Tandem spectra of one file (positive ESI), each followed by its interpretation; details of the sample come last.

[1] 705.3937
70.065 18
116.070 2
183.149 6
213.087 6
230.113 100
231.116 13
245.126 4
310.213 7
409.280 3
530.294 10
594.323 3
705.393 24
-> No confident match or formula. RT = 7.1 min

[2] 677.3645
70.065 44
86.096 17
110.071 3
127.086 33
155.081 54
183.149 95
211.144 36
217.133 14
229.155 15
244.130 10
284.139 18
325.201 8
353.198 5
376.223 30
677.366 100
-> Likely formula C36H48N6O7 ([M+H]+, ion C36H49N6O7+). (p = 0.91). RT = 6.8 min.
Possible structures for C36H48N6O7 [M+H]+ (probability): 0.11 CC(C)CC(NC(=O)C1CCCN1C(=O)C(Cc1ccccc1)NC(=O)C1CCCN1C(=O)CN)C(=O)NC(Cc1ccccc1)C(=O)O (in silico) | 0.05 CCC(C)C(NC(=O)C1CCCN1C(=O)C(Cc1ccccc1)NC(=O)C1CCCN1C(=O)CN)C(=O)NC(Cc1ccccc1)C(=O)O (in silico) | 0.84 something else
Annotated peaks: m/z 70.065 C4H8N+ | m/z 86.096 C5H12N+ | m/z 127.086 C6H11N2O+ | m/z 155.081 C7H11N2O2+ | m/z 211.144 C11H19N2O2+ | m/z 217.133 C13H17N2O+ | m/z 229.155 C11H21N2O3+ | m/z 244.130 C10H18N3O4+ | m/z 284.139 C16H18N3O2+ | m/z 677.366 precursor

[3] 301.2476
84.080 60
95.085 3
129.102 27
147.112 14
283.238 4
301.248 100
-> Tentative: Lys-C10:0 (C16H32N2O3, [M+H]+), CCCCCCCCCC(=O)NC(CCCCN)C(=O)O, or a close isomer. The isomer C10:0 N-Acyl Lysine (CCCCCCCCCC(=O)NCCCCC(N)C(=O)O) fits about as well. RT = 7.1 min.
Annotated peaks: m/z 84.080 C5H10N+ | m/z 95.085 C7H11+ | m/z 129.102 C6H13N2O+ | m/z 147.112 C6H15N2O2+ | m/z 283.238 C16H31N2O2+ | m/z 301.248 precursor

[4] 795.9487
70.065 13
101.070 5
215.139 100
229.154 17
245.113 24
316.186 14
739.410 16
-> Not annotated. RT = 7.4 min

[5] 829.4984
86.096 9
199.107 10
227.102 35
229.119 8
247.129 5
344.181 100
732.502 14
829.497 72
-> No confident match or formula. RT = 8.8 min

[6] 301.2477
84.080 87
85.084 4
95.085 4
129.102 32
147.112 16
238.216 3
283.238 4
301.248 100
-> The ion is C16H33N2O3+. (p = 1.00). RT = 7.1 min.
Annotated peaks: m/z 84.080 C5H10N+ | m/z 95.085 C7H11+ | m/z 129.102 C6H13N2O+ | m/z 147.112 C6H15N2O2+ | m/z 283.238 C16H31N2O2+ | m/z 301.248 precursor

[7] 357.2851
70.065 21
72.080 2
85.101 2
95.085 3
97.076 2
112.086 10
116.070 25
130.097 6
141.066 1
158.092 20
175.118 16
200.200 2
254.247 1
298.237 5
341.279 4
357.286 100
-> Formula C18H36N4O3, ion [M+H]+. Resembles Arg-C12:0 (CCCCCCCCCCCC(=O)NC(CCCN=C(N)N)C(=O)O) but not peak for peak; possibly an isomer. Chain isomers are possible. RT = 9.1 min.
Annotated peaks: m/z 70.065 C4H8N+ | m/z 72.080 C4H10N+ | m/z 85.101 C6H13+ | m/z 95.085 C7H11+ | m/z 97.076 C5H9N2+ | m/z 112.086 C5H10N3+ | m/z 116.070 C5H10NO2+ | m/z 130.097 C5H12N3O+ | m/z 141.066 C6H9N2O2+ | m/z 158.092 C6H12N3O2+ | m/z 175.118 C6H15N4O2+ | m/z 200.200 C12H26NO+ | m/z 254.247 C16H32NO+ | m/z 298.237 C17H32NO3+ | m/z 357.286 precursor

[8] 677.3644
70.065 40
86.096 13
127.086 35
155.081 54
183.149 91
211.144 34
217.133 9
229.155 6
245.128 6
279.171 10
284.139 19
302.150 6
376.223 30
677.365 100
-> Likely formula C36H48N6O7 ([M+H]+, ion C36H49N6O7+). (p = 0.91). RT = 7.0 min.
Possible structures for C36H48N6O7 [M+H]+ (probability): 0.11 CC(C)CC(NC(=O)C1CCCN1C(=O)C(Cc1ccccc1)NC(=O)C1CCCN1C(=O)CN)C(=O)NC(Cc1ccccc1)C(=O)O (in silico) | 0.05 CCC(C)C(NC(=O)C1CCCN1C(=O)C(Cc1ccccc1)NC(=O)C1CCCN1C(=O)CN)C(=O)NC(Cc1ccccc1)C(=O)O (in silico) | 0.84 something else
Annotated peaks: m/z 70.065 C4H8N+ | m/z 86.096 C5H12N+ | m/z 127.086 C6H11N2O+ | m/z 155.081 C7H11N2O2+ | m/z 211.144 C11H19N2O2+ | m/z 217.133 C13H17N2O+ | m/z 229.155 C11H21N2O3+ | m/z 245.128 C14H17N2O2+ | m/z 284.139 C16H18N3O2+ | m/z 677.365 precursor

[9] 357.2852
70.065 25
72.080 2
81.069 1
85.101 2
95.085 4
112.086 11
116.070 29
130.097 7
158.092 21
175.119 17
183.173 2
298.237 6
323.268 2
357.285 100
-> C18H36N4O3, [M+H]+: Arg-C12:0 or an isomer (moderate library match). CCCCCCCCCCCC(=O)NC(CCCN=C(N)N)C(=O)O Chain isomers are possible. RT = 9.1 min.
Annotated peaks: m/z 70.065 C4H8N+ | m/z 72.080 C4H10N+ | m/z 81.069 C6H9+ | m/z 85.101 C6H13+ | m/z 95.085 C7H11+ | m/z 112.086 C5H10N3+ | m/z 116.070 C5H10NO2+ | m/z 130.097 C5H12N3O+ | m/z 158.092 C6H12N3O2+ | m/z 175.119 C6H15N4O2+ | m/z 183.173 C12H23O+ | m/z 298.237 C17H32NO3+ | m/z 357.285 precursor

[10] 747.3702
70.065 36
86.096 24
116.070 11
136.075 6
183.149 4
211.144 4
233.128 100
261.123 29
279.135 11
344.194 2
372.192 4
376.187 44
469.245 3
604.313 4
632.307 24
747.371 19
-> Likely formula C39H50N6O9 ([M+H]+, ion C39H51N6O9+). (p = 0.98). RT = 7.0 min.
Possible structures for C39H50N6O9 [M+H]+ (probability): 0.16 CC(C)CC(NC(=O)C(Cc1ccccc1)NC(=O)C1CCC(=O)N1)C(=O)N1CCCC1C(=O)NC(Cc1ccc(O)cc1)C(=O)N1CCCC1C(=O)O (in silico) | 0.84 something else
Annotated peaks: m/z 70.065 C4H8N+ | m/z 86.096 C5H12N+ | m/z 116.070 C5H10NO2+ | m/z 136.075 C8H10NO+ | m/z 211.144 C11H19N2O2+ | m/z 233.128 C13H17N2O2+ | m/z 261.123 C14H17N2O3+ | m/z 632.307 C34H42N5O7+ | m/z 747.371 precursor

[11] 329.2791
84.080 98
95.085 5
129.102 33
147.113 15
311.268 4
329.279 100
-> Neutral formula C18H36N2O3 ([M+H]+); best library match Lys-C12:0, SMILES CCCCCCCCCCCC(=O)NC(CCCCN)C(=O)O. The spectrum does not separate it from Lauroyl Lysine. RT = 8.8 min.
Annotated peaks: m/z 84.080 C5H10N+ | m/z 95.085 C7H11+ | m/z 129.102 C6H13N2O+ | m/z 147.113 C6H15N2O2+ | m/z 311.268 C18H35N2O2+ | m/z 329.279 precursor

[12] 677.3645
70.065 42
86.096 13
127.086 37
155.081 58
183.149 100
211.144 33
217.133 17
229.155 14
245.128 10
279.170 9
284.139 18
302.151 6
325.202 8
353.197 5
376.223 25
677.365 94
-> Likely formula C36H48N6O7 ([M+H]+, ion C36H49N6O7+). (p = 0.91). RT = 6.8 min.
Possible structures for C36H48N6O7 [M+H]+ (probability): 0.11 CC(C)CC(NC(=O)C1CCCN1C(=O)C(Cc1ccccc1)NC(=O)C1CCCN1C(=O)CN)C(=O)NC(Cc1ccccc1)C(=O)O (in silico) | 0.05 CCC(C)C(NC(=O)C1CCCN1C(=O)C(Cc1ccccc1)NC(=O)C1CCCN1C(=O)CN)C(=O)NC(Cc1ccccc1)C(=O)O (in silico) | 0.84 something else
Annotated peaks: m/z 70.065 C4H8N+ | m/z 86.096 C5H12N+ | m/z 127.086 C6H11N2O+ | m/z 155.081 C7H11N2O2+ | m/z 211.144 C11H19N2O2+ | m/z 217.133 C13H17N2O+ | m/z 229.155 C11H21N2O3+ | m/z 245.128 C14H17N2O2+ | m/z 279.170 C15H23N2O3+ | m/z 284.139 C16H18N3O2+ | m/z 677.365 precursor

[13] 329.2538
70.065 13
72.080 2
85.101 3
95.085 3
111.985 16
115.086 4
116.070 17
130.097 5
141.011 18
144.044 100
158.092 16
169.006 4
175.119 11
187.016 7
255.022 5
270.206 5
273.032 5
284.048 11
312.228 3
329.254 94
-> Likely formula C16H32N4O3 ([M+H]+, ion C16H33N4O3+). (p = 0.96). RT = 7.3 min.
Possible structures for C16H32N4O3 [M+H]+ (probability): 0.13 C10:0 N-Acyl Arginine, CCCCCCCCCC(=O)NC(CCCNC(=N)N)C(=O)O (in silico) | 0.87 something else
Annotated peaks: m/z 70.065 C4H8N+ | m/z 116.070 C5H10NO2+ | m/z 130.097 C5H12N3O+ | m/z 144.044 C9H6NO+ | m/z 158.092 C6H12N3O2+ | m/z 175.119 C6H15N4O2+ | m/z 270.206 C15H28NO3+ | m/z 329.254 precursor

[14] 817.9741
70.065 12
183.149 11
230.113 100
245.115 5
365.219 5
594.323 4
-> Unassigned. RT = 8.0 min

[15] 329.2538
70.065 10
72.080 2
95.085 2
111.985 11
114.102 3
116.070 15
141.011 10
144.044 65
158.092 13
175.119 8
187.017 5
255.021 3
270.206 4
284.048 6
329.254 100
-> Likely formula C16H32N4O3 ([M+H]+, ion C16H33N4O3+). (p = 0.95). RT = 7.3 min.
Possible structures for C16H32N4O3 [M+H]+ (probability): 0.13 C10:0 N-Acyl Arginine, CCCCCCCCCC(=O)NC(CCCNC(=N)N)C(=O)O (in silico) | 0.87 something else
Annotated peaks: m/z 70.065 C4H8N+ | m/z 114.102 C5H12N3+ | m/z 116.070 C5H10NO2+ | m/z 144.044 C9H6NO+ | m/z 158.092 C6H12N3O2+ | m/z 175.119 C6H15N4O2+ | m/z 270.206 C15H28NO3+ | m/z 329.254 precursor

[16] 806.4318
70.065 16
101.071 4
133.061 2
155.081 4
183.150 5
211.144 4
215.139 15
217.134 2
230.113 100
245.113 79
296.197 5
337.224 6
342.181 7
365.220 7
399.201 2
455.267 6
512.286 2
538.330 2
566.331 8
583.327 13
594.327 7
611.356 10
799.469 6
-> Unassigned. RT = 7.7 min

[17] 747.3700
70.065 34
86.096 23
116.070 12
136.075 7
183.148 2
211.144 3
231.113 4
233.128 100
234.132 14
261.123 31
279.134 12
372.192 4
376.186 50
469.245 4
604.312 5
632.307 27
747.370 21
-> Likely formula C39H50N6O9 ([M+H]+, ion C39H51N6O9+). (p = 0.98). RT = 7.0 min.
Possible structures for C39H50N6O9 [M+H]+ (probability): 0.16 CC(C)CC(NC(=O)C(Cc1ccccc1)NC(=O)C1CCC(=O)N1)C(=O)N1CCCC1C(=O)NC(Cc1ccc(O)cc1)C(=O)N1CCCC1C(=O)O (in silico) | 0.84 something else
Annotated peaks: m/z 70.065 C4H8N+ | m/z 86.096 C5H12N+ | m/z 116.070 C5H10NO2+ | m/z 136.075 C8H10NO+ | m/z 233.128 C13H17N2O2+ | m/z 261.123 C14H17N2O3+ | m/z 632.307 C34H42N5O7+ | m/z 747.370 precursor

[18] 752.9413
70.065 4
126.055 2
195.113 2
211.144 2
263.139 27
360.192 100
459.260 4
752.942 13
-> No annotation. RT = 7.4 min

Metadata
Organism: Burkholderia multivorans
Instrument: impact II
Preparation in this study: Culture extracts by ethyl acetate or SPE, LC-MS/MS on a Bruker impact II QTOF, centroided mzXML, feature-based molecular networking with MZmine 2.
Strain: CF1
Time: 24 h
Medium: LB
Extract: solid-phase extraction
Title: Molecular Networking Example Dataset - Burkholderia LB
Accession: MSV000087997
